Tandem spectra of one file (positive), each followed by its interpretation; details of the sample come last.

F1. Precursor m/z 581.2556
181.096	336
209.091	326	C10H13N2O3+
213.123	999	C10H17N2O3+
227.101	267
240.096	304
258.109	287	C10H16N3O5+
338.136	580	C15H20N3O6+
355.162	561
466.192	993	C20H28N5O8+
581.256	738	C25H37N6O10+ (precursor)
Interpretation: Likely formula C25H36N6O10 ([M+H]+, ion C25H37N6O10+). RT = 2.5 min

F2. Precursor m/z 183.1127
80.051	800	C5H6N+
94.066	207	C6H8N+
107.061	178	C6H7N2+
121.076	961	C7H9N2+
122.084	701
123.091	999	C7H11N2+
135.092	771	C8H11N2+
147.091	281	C9H11N2+
165.102	526	C9H13N2O+
183.112	424	C9H15N2O2+ (precursor)
Interpretation: Composition C9H15N2O2+; not identified further. Possibly formed in the source. RT = 2.5 min

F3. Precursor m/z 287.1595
70.068	39
71.052	104
82.066	86	C5H8N+
98.095	37
100.077	212	C5H10NO+
128.071	999	C6H10NO2+
144.103	132	C7H14NO2+
187.060	60	C8H11O5+
241.154	58	C12H21N2O3+
287.163	96	C13H23N2O5+ (precursor)
Interpretation: Likely formula C13H22N2O5 ([M+H]+, ion C13H23N2O5+). RT = 2.5 min

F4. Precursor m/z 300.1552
55.058	100
70.067	449
72.083	481
84.046	421	C4H6NO+
90.057	119
138.090	158
155.116	82
183.111	999	C9H15N2O2+
183.147	137
203.142	54
Interpretation: Composition C13H22N3O5+; not identified further. Another ion of the same compound would help confirm this. RT = 2.5 min

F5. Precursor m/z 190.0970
67.044	47
68.051	425
80.051	151
81.046	74	C4H5N2+
82.054	81
83.062	52
95.061	999	C5H7N2+
118.065	52	C8H8N+
145.076	61	C9H9N2+
162.102	562	C9H12N3+
Interpretation: Likely formula C10H11N3O ([M+H]+, ion C10H12N3O+). RT = 2.5 min.
Possible structures for C10H11N3O [M+H]+ (probability): O=Cc1ccn(CCc2cnc[nH]2)c1 (in silico) 6%; O=Cc1cccn1CCc1cnc[nH]1 (in silico) 5%; none of these 89%

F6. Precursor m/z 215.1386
56.052	250
70.068	177
84.082	233	C5H10N+
86.098	334	C5H12N+
115.054	157	C9H7+
141.102	350	C7H13N2O+
169.074	999
169.134	627	C9H17N2O+
171.094	143
197.070	197
Interpretation: Composition C10H19N2O3+; not identified further. RT = 2.5 min

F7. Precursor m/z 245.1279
131.059	91
143.061	73	C9H7N2+
156.068	195
157.075	120	C10H9N2+
158.083	117
159.092	672	C10H11N2+
171.091	290	C11H11N2+
172.100	301
227.117	79	C14H15N2O+
245.129	999	C14H17N2O2+ (precursor)
Interpretation: Composition C14H17N2O2+; not identified further. RT = 2.6 min

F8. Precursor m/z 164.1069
53.041	50
80.050	207	C5H6N+
104.052	40
108.044	175	C6H6NO+
109.051	152
120.044	50	C7H6NO+
122.059	146	C7H8NO+
134.061	61	C8H8NO+
136.075	109	C8H10NO+
164.106	999	C10H14NO+ (precursor)
Interpretation: Likely formula C10H13NO ([M+H]+, ion C10H14NO+). RT = 2.6 min

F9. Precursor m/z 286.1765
70.067	475
72.081	386	C4H10N+
84.046	289	C4H6NO+
86.096	411	C5H12N+
116.069	949
118.086	103	C5H12NO2+
129.102	104	C6H13N2O+
173.091	999	C7H13N2O3+
175.106	114
183.110	187
Interpretation: Likely formula C13H23N3O4 ([M+H]+, ion C13H24N3O4+). RT = 2.6 min.
Possible structures for C13H23N3O4 [M+H]+ (probability): CC(C)CC(N)C(=O)NCC(=O)N1CCCC1C(=O)O 20%; Ile-Gly-Pro, CCC(C)C(N)C(=O)NCC(=O)N1CCCC1C(=O)O 17%; Leu-Pro-Gly, CC(C)CC(N)C(=O)N1CCCC1C(=O)NCC(=O)O 4%; none of these 59%

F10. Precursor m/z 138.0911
67.057	63
77.041	107
80.050	117	C5H6N+
93.070	58	C7H9+
94.066	559	C6H8N+
95.073	309
108.082	135	C7H10N+
110.097	62	C7H12N+
123.070	62
138.092	999	C8H12NO+ (precursor)
Interpretation: Composition C8H12NO+; not identified further. RT = 2.7 min

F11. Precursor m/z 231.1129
115.055	89	C9H7+
143.072	56
144.079	152
147.044	52	C9H7O2+
172.076	74	C11H10NO+
175.064	128
185.106	68	C12H13N2+
190.087	289	C11H12NO2+
216.092	72
231.113	999	C13H15N2O2+ (precursor)
Interpretation: Composition C13H15N2O2+; not identified further. RT = 2.7 min

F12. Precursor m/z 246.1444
86.097	999	C5H12N+
87.057	203	C3H7N2O+
115.052	89	C4H7N2O2+
132.101	498	C6H14NO2+
143.118	347	C7H15N2O+
151.076	123	C9H11O2+
171.109	93
173.083	151
189.126	145
202.104	246
Interpretation: Likely formula C10H19N3O4 ([M+H]+, ion C10H20N3O4+). Likely class: Carboxylic acids and derivatives. RT = 2.7 min.
Possible structures for C10H19N3O4 [M+H]+ (probability): Gly-Gly-Leu, CC(C)CC(NC(=O)CNC(=O)CN)C(=O)O 26%; Gly-Leu-Gly, CC(C)CC(NC(=O)CN)C(=O)NCC(=O)O 7%; Gly-Gly-Ile, CCC(C)C(NC(=O)CNC(=O)CN)C(=O)O 5%; none of these 62%

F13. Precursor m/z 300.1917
70.067	530
86.097	670	C5H12N+
116.070	999	C5H10NO2+
148.078	45
157.132	344
184.095	60	C9H14NO3+
185.128	134	C9H17N2O2+
187.108	366	C8H15N2O3+
225.152	40
225.170	31
Interpretation: Likely formula C14H25N3O4 ([M+H]+, ion C14H26N3O4+). RT = 2.7 min.
Possible structures for C14H25N3O4 [M+H]+ (probability): Ala-Ile-Pro, CCC(C)C(NC(=O)C(C)N)C(=O)N1CCCC1C(=O)O 11%; Ala-Leu-Pro, CC(C)CC(NC(=O)C(C)N)C(=O)N1CCCC1C(=O)O 9%; none of these 80%

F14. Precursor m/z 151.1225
55.056	65
68.051	68
77.039	120	C6H5+
80.050	63	C5H6N+
82.066	146	C5H8N+
91.055	45	C7H7+
109.077	276	C6H9N2+
110.096	221	C7H12N+
121.080	42
151.122	999	C9H15N2+ (precursor)
Interpretation: Composition C9H15N2+; not identified further. RT = 2.7 min

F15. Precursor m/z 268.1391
59.051	96
69.035	135
73.030	161	C3H5O2+
77.061	102	C3H9O2+
85.029	170	C4H5O2+
101.060	999	C5H9O2+
119.071	225	C5H11O3+
127.039	124	C6H7O3+
187.056	111
205.071	118	C8H13O6+
Interpretation: Likely formula C10H18O7 ([M+NH4]+, ion C10H22NO7+). RT = 2.7 min

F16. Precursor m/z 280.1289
93.071	59	C7H9+
103.054	183	C8H7+
120.081	999	C8H10N+
149.020	101
150.025	151
177.101	214	C10H13N2O+
191.056	50
234.099	95
234.110	70
262.123	47
Interpretation: Likely formula C13H17N3O4 ([M+H]+, ion C13H18N3O4+). RT = 2.7 min.
Possible structures for C13H17N3O4 [M+H]+ (probability): Gly-Phe-Gly, NCC(=O)NC(Cc1ccccc1)C(=O)NCC(=O)O 26%; none of these 74%

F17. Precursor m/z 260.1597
86.097	999	C5H12N+
101.071	614	C4H9N2O+
129.066	171	C5H9N2O2+
132.101	533	C6H14NO2+
143.118	286	C7H15N2O+
146.062	73
189.122	249	C8H17N2O3+
203.138	80	C9H19N2O3+
214.091	63
242.090	61
Interpretation: Likely formula C11H21N3O4 ([M+H]+, ion C11H22N3O4+). RT = 2.8 min.
Possible structures for C11H21N3O4 [M+H]+ (probability): Ala-Gly-Leu, CC(C)CC(NC(=O)CNC(=O)C(C)N)C(=O)O 45%; Ala-Gly-Ile, CCC(C)C(NC(=O)CNC(=O)C(C)N)C(=O)O 7%; none of these 48%

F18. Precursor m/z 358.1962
69.072	77
70.067	103
76.041	36
98.097	123	C6H12N+
116.070	231	C5H10NO2+
144.102	999	C7H14NO2+
183.109	55
187.108	112	C8H15N2O3+
215.141	167
243.134	97	C11H19N2O4+
Interpretation: Likely formula C16H27N3O6 ([M+H]+, ion C16H28N3O6+). Likely class: Polypeptides. RT = 2.8 min

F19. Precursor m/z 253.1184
60.047	233
77.040	71
93.072	47
103.055	220	C8H7+
120.081	999	C8H10N+
144.081	50	C10H10N+
151.037	42
162.090	51
166.088	262	C9H12NO2+
207.110	92
Interpretation: Ser-phe, NC(CO)C(=O)NC(Cc1ccccc1)C(=O)O or a close isomer (C12H16N2O4, [M+H]+). RT = 2.8 min.
Possible structures for C12H16N2O4 [M+H]+ (probability): Ser-phe, NC(CO)C(=O)NC(Cc1ccccc1)C(=O)O 94%; none of these 6%

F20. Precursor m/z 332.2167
69.073	67
72.081	42	C4H10N+
86.098	999	C5H12N+
153.078	55
162.099	57
199.084	52
199.179	615	C11H23N2O+
219.131	107
227.170	103
233.126	68
Interpretation: Likely formula C15H29N3O5 ([M+H]+, ion C15H30N3O5+). RT = 2.8 min

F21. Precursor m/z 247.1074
77.041	61
103.055	87	C8H7+
128.049	124	C9H6N+
130.066	999	C9H8N+
132.045	228	C8H6NO+
146.060	77	C9H8NO+
158.060	815	C10H8NO+
160.075	94	C10H10NO+
201.103	418	C12H13N2O+
247.107	167	C13H15N2O3+ (precursor)
Interpretation: Composition C13H15N2O3+; not identified further. RT = 2.8 min

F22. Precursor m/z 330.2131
69.072	51
70.066	201	C4H8N+
86.097	356	C5H12N+
116.071	86	C5H10NO2+
128.108	326	C7H14NO+
130.097	91	C5H12N3O+
156.100	97
158.093	279	C6H12N3O2+
175.118	519	C6H15N4O2+
330.213	999	C14H28N5O4+ (precursor)
Interpretation: Likely formula C14H27N5O4 ([M+H]+, ion C14H28N5O4+). RT = 2.8 min

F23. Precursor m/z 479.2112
136.073	92
183.110	62
193.097	73	C10H13N2O2+
229.115	110
229.146	79
245.127	79
251.100	999
251.129	218
462.095	117
479.216	196	C20H32N4NaO8+ (precursor)
Interpretation: Composition C20H32N4NaO8+; not identified further. Another ion of the same compound would help confirm this. RT = 2.8 min

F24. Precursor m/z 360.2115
69.072	50
72.083	60
76.041	43
86.097	85	C5H12N+
98.098	129	C6H12N+
132.101	32
144.102	999	C7H14NO2+
189.128	29
243.171	218	C12H23N2O3+
271.170	49
Interpretation: Likely formula C16H29N3O6 ([M+H]+, ion C16H30N3O6+). RT = 2.9 min

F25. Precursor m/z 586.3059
70.067	55
86.099	136
116.072	398	C5H10NO2+
215.139	558	C10H19N2O3+
227.101	104
229.155	127	C11H21N2O3+
243.135	908	C11H19N2O4+
340.188	91	C16H26N3O5+
358.198	999	C16H28N3O6+
568.155	49
Interpretation: Likely formula C26H43N5O10 ([M+H]+, ion C26H44N5O10+). RT = 2.9 min

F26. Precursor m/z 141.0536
52.037	24
53.041	496
55.959	25
56.970	37
67.057	41
67.937	41
70.070	35
81.035	999	C5H5O+
95.049	242	C6H7O+
123.044	343	C7H7O2+
Interpretation: Composition C7H9O3+; not identified further. RT = 2.9 min.
Possible structures for C7H8O3 [M+H]+ (probability): COCc1ccc(C=O)o1 20%; 4-methoxycyclohex-4-ene-1,2-dione, COC1=CCC(=O)C(=O)C1 4%; 4-methoxycyclohex-4-ene-1,3-dione, COC1=CCC(=O)CC1=O 3%; none of these 73%

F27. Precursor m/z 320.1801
74.063	647
86.099	457
116.071	486	C5H10NO2+
132.103	537	C6H14NO2+
143.080	324	C6H11N2O2+
161.093	999	C6H13N2O3+
173.131	434
189.086	680	C7H13N2O4+
219.133	483	C9H19N2O4+
258.141	451
Interpretation: Likely formula C13H25N3O6 ([M+H]+, ion C13H26N3O6+). RT = 2.9 min

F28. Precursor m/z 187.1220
78.034	120	C5H4N+
80.050	76	C5H6N+
104.049	96	C7H6N+
132.081	158	C9H10N+
145.076	110	C9H9N2+
154.065	85
158.086	79
170.096	112	C12H12N+
171.092	77	C11H11N2+
187.123	999	C12H15N2+ (precursor)
Interpretation: Best ion formula, uncertain: C12H15N2+. RT = 2.9 min

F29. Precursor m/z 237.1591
87.046	66
109.076	114	C6H9N2+
110.084	78
134.091	21
135.092	44	C8H11N2+
149.108	112	C9H13N2+
151.123	999	C9H15N2+
163.124	36
237.160	858	C13H21N2O2+ (precursor)
Interpretation: Composition C13H21N2O2+; not identified further. RT = 2.9 min

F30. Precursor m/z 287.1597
70.066	46	C4H8N+
71.051	104
82.066	106	C5H8N+
98.095	24
100.075	200	C5H10NO+
128.070	999	C6H10NO2+
144.100	128
241.155	35
287.158	87	C13H23N2O5+ (precursor)
Interpretation: Likely formula C13H22N2O5 ([M+H]+, ion C13H23N2O5+). RT = 2.9 min

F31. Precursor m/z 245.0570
58.998	101
68.052	61
80.051	386
97.011	49	C5H5S+
108.045	59	C6H6NO+
114.038	181	C5H8NS+
142.033	999	C6H8NOS+
167.017	105	C8H7O2S+
170.027	111	C7H8NO2S+
185.028	65	C8H9O3S+
Interpretation: Likely formula C9H12N2O4S ([M+H]+, ion C9H13N2O4S+). RT = 2.9 min.
Possible structures for C9H12N2O4S [M+H]+ (probability): O=C(O)CNC(=O)C1CSC2CCC(=O)N21 (in silico) 10%; O=C(O)CNC(=O)C12CCC(=O)N1CCS2 (in silico) 5%; none of these 85%

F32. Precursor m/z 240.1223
67.055	37
68.052	41
77.041	47
94.067	104
108.047	57
122.060	999	C7H8NO+
166.084	69
176.069	37
222.112	850	C12H16NO3+
240.125	177	C12H18NO4+ (precursor)
Interpretation: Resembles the [M+H]+ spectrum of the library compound (CCOC(=O)C1=C(C)N=C(C)C(C(=O)OCC)C1C, m/z 268.1543); the precursor differs by -C2H4. 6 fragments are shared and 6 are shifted. So [M+H]+ of C12H17NO4. Treat the relationship as a lead only. RT = 2.9 min

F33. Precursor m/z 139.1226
53.044	191
65.038	163	C5H5+
67.058	130
70.063	133
72.080	999	C4H10N+
78.036	226
79.054	204	C6H7+
80.049	885	C5H6N+
95.061	250	C5H7N2+
122.096	205	C8H12N+
Interpretation: Likely formula C8H14N2 ([M+H]+, ion C8H15N2+). RT = 3.0 min

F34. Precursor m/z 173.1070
104.048	55	C7H6N+
118.063	52
128.049	49	C9H6N+
131.059	224	C8H7N2+
132.066	49
145.075	427	C9H9N2+
156.064	55
157.076	57	C10H9N2+
171.091	87
173.107	999	C11H13N2+ (precursor)
Interpretation: Composition C11H13N2+; not identified further. RT = 3.0 min

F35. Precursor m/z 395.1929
72.083	295
129.102	624	C6H13N2O+
131.003	397
136.075	717	C8H10NO+
165.053	339
182.080	576
191.022	999
193.095	434
239.100	846	C6H15N4O6+
377.178	273
Interpretation: Likely formula C18H26N4O6 ([M+H]+, ion C18H27N4O6+). Likely class: Polypeptides. RT = 3.0 min.
Possible structures for C18H26N4O6 [M+H]+ (probability): CC(C)C(NC(=O)CN)C(=O)NCC(=O)NC(Cc1ccc(O)cc1)C(=O)O (in silico) 14%; none of these 86%

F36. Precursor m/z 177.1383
80.051	32	C5H6N+
93.059	29
107.060	27	C6H7N2+
108.069	108
121.076	65	C7H9N2+
135.092	510	C8H11N2+
136.099	83
147.091	32	C9H11N2+
149.107	243	C9H13N2+
177.137	999	C11H17N2+ (precursor)
Interpretation: Likely formula C11H16N2 ([M+H]+, ion C11H17N2+). RT = 3.0 min.
Possible structures for C11H16N2 [M+H]+ (probability): 1,2,3,4,6,7,8,9-octahydropyrido[1,2-a]benzimidazole, C1CCc2c(nc3n2CCCC3)C1 18%; none of these 82%

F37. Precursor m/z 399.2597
69.071	28
70.067	335
72.080	47	C4H10N+
86.097	144	C5H12N+
185.168	129
187.109	999	C8H15N2O3+
213.159	28
267.095	52
327.119	29
399.265	38
Interpretation: Likely formula C19H34N4O5 ([M+H]+, ion C19H35N4O5+). RT = 3.0 min.
Possible structures for C19H34N4O5 [M+H]+ (probability): CC(C)CC(N)C(=O)NC(C(=O)N1CCCC1C(=O)NC(C)C(=O)O)C(C)C (in silico) 6%; CCC(C)C(N)C(=O)NC(C(=O)N1CCCC1C(=O)NC(C)C(=O)O)C(C)C (in silico) 4%; CCC(C)C(NC(=O)C(N)C(C)C)C(=O)N1CCCC1C(=O)NC(C)C(=O)O (in silico) 4%; none of these 86%

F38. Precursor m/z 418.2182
69.072	52
76.043	54
86.098	41
98.096	116	C6H12N+
144.102	999	C7H14NO2+
203.115	69
247.132	70	C15H19O3+
257.186	264	C13H25N2O3+
285.181	76	C14H25N2O4+
400.133	52
Interpretation: Likely formula C18H31N3O8 ([M+H]+, ion C18H32N3O8+). RT = 3.0 min

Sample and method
Source given for the study: vinegar
MS platform: Agilent 5977B,  TripleTOF5600
Material: commercial vinegar
Dataset: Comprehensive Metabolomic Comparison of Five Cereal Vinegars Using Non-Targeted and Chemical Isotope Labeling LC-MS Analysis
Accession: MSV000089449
